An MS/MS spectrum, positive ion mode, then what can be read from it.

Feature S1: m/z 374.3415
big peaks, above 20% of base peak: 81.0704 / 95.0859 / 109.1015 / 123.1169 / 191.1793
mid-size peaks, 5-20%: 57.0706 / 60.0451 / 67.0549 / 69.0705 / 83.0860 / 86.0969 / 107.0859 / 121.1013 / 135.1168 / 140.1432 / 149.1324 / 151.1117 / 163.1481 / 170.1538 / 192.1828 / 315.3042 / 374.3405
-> Ion formula C25H44NO+; adduct and structure open. It comes off at 10.5 min.
Peak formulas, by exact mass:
  57.0706: C4H9+
  60.0451: C2H6NO+
  67.0549: C5H7+
  69.0705: C5H9+
  81.0704: C6H9+
  83.0860: C6H11+
  86.0969: C5H12N+
  95.0859: C7H11+
  107.0859: C8H11+
  109.1015: C8H13+
  140.1432: C9H18N+
  151.1117: C10H15O+
  163.1481: C12H19+
  170.1538: C10H20NO+
  191.1793: C14H23+
  315.3042: C23H39+ (C2H5NO lost)
  374.3405: precursor

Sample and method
Source given for the study: environmental samples
Instrument: Q Exactive HF
Preparation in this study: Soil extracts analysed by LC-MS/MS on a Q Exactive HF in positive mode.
Setting: forest
Method: positive mode LC-MS/MS, Q Exactive HF
Material: forest soil
Study: Tuebingen Forest Soil Meta-Metabolome
Tags: Soil, Meta-Metabolome
